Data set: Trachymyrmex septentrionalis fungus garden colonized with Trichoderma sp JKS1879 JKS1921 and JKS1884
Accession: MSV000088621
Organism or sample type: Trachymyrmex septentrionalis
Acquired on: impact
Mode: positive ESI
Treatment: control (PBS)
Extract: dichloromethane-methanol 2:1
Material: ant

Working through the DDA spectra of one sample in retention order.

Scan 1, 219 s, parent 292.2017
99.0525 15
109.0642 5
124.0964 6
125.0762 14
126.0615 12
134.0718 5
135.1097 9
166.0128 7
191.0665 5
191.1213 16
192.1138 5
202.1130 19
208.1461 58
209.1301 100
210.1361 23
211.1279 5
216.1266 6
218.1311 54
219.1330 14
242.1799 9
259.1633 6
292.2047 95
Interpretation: Likely formula C16H25N3O2 ([M+H]+, ion C16H26N3O2+). Likely class: Organonitrogen compounds.
Chance of each structure for C16H25N3O2 [M+H]+: Cc1cc(NC(=O)C(C)(C)C)ncc1NC(=O)C(C)(C)C: 16%; Cc1cnc(NC(=O)C(C)(C)C)cc1NC(=O)C(C)(C)C (in silico): 4%; not listed: 80%
Peak formulas, by exact mass: m/z 292.2047 precursor; m/z 218.1311 C12H16N3O+ loss of C4H10O; m/z 209.1301 C11H17N2O2+ loss of C5H9N; m/z 208.1461 C11H18N3O+ loss of C5H8O; m/z 192.1138 C10H14N3O+; m/z 134.0718 C7H8N3+

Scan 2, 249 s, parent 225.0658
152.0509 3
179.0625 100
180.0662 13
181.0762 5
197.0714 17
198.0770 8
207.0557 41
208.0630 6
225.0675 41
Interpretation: phenazine-1-carboxylic acid, O=C(O)c1cccc2nc3ccccc3nc12; C13H8N2O2, [M+H]+. No standard was run. Likely class: Diazanaphthalenes.
Chance of each structure for C13H8N2O2 [M+H]+: phenazine-1-carboxylic acid, O=C(O)c1cccc2nc3ccccc3nc12: 94%; not listed: 6%
Peak formulas, by exact mass: m/z 225.0675 precursor; m/z 207.0557 C13H7N2O+ loss of H2O; m/z 197.0714 C12H9N2O+ loss of CO; m/z 181.0762 C12H9N2+ loss of CO2; m/z 179.0625 C12H7N2+ loss of CH2O2

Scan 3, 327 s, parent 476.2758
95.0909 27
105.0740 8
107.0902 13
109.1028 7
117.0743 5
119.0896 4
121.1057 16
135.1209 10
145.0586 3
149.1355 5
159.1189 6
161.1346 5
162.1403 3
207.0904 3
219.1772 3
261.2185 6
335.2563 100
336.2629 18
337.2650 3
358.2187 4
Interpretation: Lipid: LPE 18:3 (C23H42NO7P, [M+H]+).
Peak formulas, by exact mass: m/z 161.1346 C12H17+; m/z 159.1189 C12H15+; m/z 109.1028 C8H13+

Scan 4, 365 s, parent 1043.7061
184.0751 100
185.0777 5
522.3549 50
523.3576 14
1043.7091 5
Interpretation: Composition C52H105N2O14P2+; not identified further. Likely class: Glycerophospholipids.
Peak formulas, by exact mass: m/z 1043.7091 precursor; m/z 184.0751 C5H15NO4P+

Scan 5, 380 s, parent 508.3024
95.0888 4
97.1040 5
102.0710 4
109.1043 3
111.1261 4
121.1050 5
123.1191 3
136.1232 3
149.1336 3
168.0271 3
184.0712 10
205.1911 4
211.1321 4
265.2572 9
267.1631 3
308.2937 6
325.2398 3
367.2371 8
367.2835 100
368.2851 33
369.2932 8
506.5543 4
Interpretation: Composition C24H47NO8P+; not identified further. Likely class: Glycerophospholipids.
Peak formulas, by exact mass: m/z 367.2835 C22H39O4+

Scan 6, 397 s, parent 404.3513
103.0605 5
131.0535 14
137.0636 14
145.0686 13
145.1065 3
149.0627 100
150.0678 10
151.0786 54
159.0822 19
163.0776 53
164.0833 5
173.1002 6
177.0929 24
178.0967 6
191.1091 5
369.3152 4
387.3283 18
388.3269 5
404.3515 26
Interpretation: Precursor ion composition C26H46NO2+; no structure assigned.
Peak formulas, by exact mass: m/z 404.3515 precursor; m/z 387.3283 C26H43O2+ loss of NH3; m/z 191.1091 C12H15O2+; m/z 177.0929 C11H13O2+; m/z 159.0822 C11H11O+

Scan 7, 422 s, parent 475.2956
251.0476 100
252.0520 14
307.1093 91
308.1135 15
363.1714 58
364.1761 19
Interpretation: Likely formula C28H43O4P ([M+H]+, ion C28H44O4P+). Likely class: Organic phosphoric acids and derivatives.
Chance of each structure for C28H43O4P [M+H]+: bis(2,4-ditert-butylphenyl) hydrogen phosphate, CC(C)(C)c1ccc(OP(=O)(O)Oc2ccc(C(C)(C)C)cc2C(C)(C)C)c(C(C)(C)C)c1: 30%; bis(2,6-ditert-butylphenyl) hydrogen phosphate, CC(C)(C)c1cccc(C(C)(C)C)c1OP(=O)(O)Oc1c(C(C)(C)C)cccc1C(C)(C)C: 7%; CC(C)(C)CC(C)(C)c1ccc(OP(=O)(O)Oc2ccc(C(C)(C)CC(C)(C)C)cc2)cc1: 4%; bis(3,5-ditert-butylphenyl) hydrogen phosphate, CC(C)(C)c1cc(OP(=O)(O)Oc2cc(C(C)(C)C)cc(C(C)(C)C)c2)cc(C(C)(C)C)c1: 3%; not listed: 56%
Peak formulas, by exact mass: m/z 363.1714 C20H28O4P+; m/z 307.1093 C16H20O4P+; m/z 251.0476 C12H12O4P+

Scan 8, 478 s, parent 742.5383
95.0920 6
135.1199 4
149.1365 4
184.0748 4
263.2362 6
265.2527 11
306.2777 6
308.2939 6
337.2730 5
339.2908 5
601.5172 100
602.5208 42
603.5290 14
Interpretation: [M+H]+ of PE 36:3, C41H76NO8P (rule-based lipid annotation). Only the total of carbons and double bonds is known.
Peak formulas, by exact mass: m/z 339.2908 C21H39O3+; m/z 337.2730 C21H37O3+; m/z 265.2527 C18H33O+

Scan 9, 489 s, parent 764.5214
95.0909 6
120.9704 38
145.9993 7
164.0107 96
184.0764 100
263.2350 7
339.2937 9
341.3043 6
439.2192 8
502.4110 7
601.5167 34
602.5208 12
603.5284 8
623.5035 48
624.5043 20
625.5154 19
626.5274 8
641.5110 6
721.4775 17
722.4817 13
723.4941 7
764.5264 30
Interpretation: Composition C41H76NNaO8P+; not identified further. Likely class: Glycerophospholipids.
Peak formulas, by exact mass: m/z 764.5264 precursor; m/z 723.4941 C39H73NaO8P+ loss of C2H3N; m/z 722.4817 C38H70NNaO8P+ loss of C3H6; m/z 721.4775 C39H71NaO8P+ loss of C2H5N; m/z 623.5035 C39H68NaO4+; m/z 341.3043 C21H41O3+; m/z 263.2350 C16H32NaO+; m/z 184.0764 C12H10NO+; m/z 145.9993 C2H6NNaO3P+; m/z 120.9704 C2H2O4P+

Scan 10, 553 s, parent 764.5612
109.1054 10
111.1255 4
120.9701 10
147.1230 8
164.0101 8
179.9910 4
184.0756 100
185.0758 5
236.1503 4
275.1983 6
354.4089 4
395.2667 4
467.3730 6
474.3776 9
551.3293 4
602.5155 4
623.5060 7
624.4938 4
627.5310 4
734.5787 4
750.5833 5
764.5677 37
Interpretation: Level 3: PC O-36:6 | C44H78NO7P | [M+H]+.
Peak formulas, by exact mass: m/z 764.5677 precursor; m/z 120.9701 C2H2O4P+

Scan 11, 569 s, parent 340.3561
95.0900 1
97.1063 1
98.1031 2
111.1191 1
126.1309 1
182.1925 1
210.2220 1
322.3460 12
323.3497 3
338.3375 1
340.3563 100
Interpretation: Likely formula C22H45NO ([M+H]+, ion C22H46NO+).
Chance of each structure for C22H45NO [M+H]+: 2-[[(Z)-icos-11-enyl]amino]ethanol, CCCCCCCCC=CCCCCCCCCCCNCCO: 28%; 3-(nonadec-1-enylamino)propan-1-ol, CCCCCCCCCCCCCCCCCC=CNCCCO: 6%; CCCCCCCCCCCCCCCCC1CCC(O)C(C)N1 (in silico): 3%; not listed: 63%
Peak formulas, by exact mass: m/z 340.3563 precursor; m/z 322.3460 C22H44N+ loss of H2O; m/z 210.2220 C14H28N+; m/z 182.1925 C12H24N+

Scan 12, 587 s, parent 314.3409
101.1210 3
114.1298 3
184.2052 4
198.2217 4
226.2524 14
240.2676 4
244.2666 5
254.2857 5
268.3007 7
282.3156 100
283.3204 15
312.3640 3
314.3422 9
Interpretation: Likely formula C20H43NO ([M+H]+, ion C20H44NO+).
Peak formulas, by exact mass: m/z 314.3422 precursor; m/z 282.3156 C19H40N+ loss of CH4O; m/z 268.3007 C18H38N+ loss of C2H6O; m/z 254.2857 C17H36N+ loss of C3H8O; m/z 244.2666 C15H34NO+ loss of C5H10; m/z 226.2524 C15H32N+ loss of C5H12O; m/z 198.2217 C13H28N+

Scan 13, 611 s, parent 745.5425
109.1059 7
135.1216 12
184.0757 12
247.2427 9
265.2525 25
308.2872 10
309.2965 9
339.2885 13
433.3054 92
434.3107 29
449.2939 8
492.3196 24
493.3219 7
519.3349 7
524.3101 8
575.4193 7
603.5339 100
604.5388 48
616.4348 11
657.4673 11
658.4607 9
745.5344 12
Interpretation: No annotation.

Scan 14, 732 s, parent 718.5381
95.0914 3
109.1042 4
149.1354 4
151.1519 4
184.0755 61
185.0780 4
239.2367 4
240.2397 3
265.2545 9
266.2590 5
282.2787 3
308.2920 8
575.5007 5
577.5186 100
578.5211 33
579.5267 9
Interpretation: Composition C39H77NO8P+; not identified further. Likely class: Glycerophospholipids.
Peak formulas, by exact mass: m/z 577.5186 C37H69O4+; m/z 265.2545 C18H33O+; m/z 239.2367 C16H31O+
